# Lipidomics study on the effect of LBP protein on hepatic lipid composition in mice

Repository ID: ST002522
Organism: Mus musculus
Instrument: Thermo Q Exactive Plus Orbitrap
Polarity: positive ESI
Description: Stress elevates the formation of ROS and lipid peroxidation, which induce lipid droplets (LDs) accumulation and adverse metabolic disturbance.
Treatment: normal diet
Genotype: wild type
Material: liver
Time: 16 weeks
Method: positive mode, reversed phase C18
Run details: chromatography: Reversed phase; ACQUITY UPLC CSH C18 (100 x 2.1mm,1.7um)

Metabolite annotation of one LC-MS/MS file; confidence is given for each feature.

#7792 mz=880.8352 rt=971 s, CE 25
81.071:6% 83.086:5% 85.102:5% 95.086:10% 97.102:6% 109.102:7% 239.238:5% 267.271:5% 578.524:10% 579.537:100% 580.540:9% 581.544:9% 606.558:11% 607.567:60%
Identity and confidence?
Level 3: TG 52:0 | C55H106O6 | [M+NH4]+.

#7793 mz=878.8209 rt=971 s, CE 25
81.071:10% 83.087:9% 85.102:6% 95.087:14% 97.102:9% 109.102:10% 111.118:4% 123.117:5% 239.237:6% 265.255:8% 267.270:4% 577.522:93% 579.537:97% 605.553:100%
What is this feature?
[M+NH4]+ of TG 52:1, C55H104O6 (rule-based lipid annotation). Only the total of carbons and double bonds is known.

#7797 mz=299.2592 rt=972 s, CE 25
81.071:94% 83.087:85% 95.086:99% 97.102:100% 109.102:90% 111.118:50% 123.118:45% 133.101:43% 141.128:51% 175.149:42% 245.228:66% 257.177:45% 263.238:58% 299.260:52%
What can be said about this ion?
Level 3: related to the [M+H]+ ion of 16-hydroxypalmitic acid, O=C(O)CCCCCCCCCCCCCCCO, with +C2H2 (+26.0157 Da). Ion C18H35O3+, neutral C18H34O3. The formula is firmer than the structure.

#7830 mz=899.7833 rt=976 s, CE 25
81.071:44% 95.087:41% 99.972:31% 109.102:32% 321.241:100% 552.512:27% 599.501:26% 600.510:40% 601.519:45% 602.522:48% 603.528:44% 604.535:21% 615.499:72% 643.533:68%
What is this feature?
Composition C56H103N2O6+; not identified further. This ion alone may not settle the call.

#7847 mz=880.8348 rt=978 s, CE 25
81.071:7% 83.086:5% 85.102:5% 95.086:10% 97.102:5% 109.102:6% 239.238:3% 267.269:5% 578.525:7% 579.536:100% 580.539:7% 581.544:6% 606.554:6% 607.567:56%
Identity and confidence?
Fragment formulas: 109.102 C8H13+, 97.102 C7H13+, 95.086 C7H11+, 85.102 C6H13+, 83.086 C6H11+, 81.071 C6H9+. [M+NH4]+ of TG 52:0, C55H106O6 (rule-based lipid annotation).

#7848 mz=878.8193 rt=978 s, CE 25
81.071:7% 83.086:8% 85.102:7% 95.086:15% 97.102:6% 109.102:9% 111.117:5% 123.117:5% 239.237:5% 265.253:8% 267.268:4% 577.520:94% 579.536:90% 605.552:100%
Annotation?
Main product ions: 109.102 C8H13+, 95.086 C7H11+, 83.086 C6H11+, 81.071 C6H9+. [M+NH4]+ of TG 52:1, C55H104O6 (rule-based lipid annotation).

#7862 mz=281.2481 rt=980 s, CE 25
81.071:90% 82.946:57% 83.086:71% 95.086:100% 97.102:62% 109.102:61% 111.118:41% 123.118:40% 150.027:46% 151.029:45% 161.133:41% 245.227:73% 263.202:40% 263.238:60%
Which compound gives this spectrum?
Assigned ions: 263.238 C18H31O+, 109.102 C8H13+, 97.102 C7H13+, 95.086 C7H11+, 83.086 C6H11+, 81.071 C6H9+. Composition C18H33O2+; not identified further.

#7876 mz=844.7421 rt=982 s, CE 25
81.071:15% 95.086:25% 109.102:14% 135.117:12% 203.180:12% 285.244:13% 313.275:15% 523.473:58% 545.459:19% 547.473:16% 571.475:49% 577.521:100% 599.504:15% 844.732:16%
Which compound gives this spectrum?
Level 3: TG 50:4 | C53H94O6 | [M+NH4]+.

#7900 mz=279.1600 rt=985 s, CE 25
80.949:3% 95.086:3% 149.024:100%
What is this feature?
Composition C16H23O4+; not identified further.

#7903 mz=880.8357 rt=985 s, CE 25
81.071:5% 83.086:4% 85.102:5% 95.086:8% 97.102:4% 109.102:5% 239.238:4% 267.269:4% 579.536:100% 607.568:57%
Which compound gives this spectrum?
Lipid: TG 52:0 (C55H106O6, [M+NH4]+).

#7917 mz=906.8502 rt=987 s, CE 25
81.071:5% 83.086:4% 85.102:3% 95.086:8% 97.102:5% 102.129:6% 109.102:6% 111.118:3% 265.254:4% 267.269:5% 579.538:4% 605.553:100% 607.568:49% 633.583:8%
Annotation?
Peaks explained: 109.102 C8H13+, 102.129 C6H16N+, 97.102 C7H13+, 95.086 C7H11+. Level 3: TG 54:1 | C57H108O6 | [M+NH4]+. Sum composition; the individual chains are not resolved.

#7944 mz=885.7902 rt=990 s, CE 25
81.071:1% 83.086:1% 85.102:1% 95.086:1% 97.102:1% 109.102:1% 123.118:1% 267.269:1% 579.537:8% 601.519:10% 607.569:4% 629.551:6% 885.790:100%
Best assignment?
Main product ions: 629.551 C39H74NaO4+, 601.519 C37H70NaO4+, 579.537 C35H72NaO4+. C55H106NaO6+; most likely C55H106O6 as [M+Na]+. No structure assigned. Class: Glycerolipids.
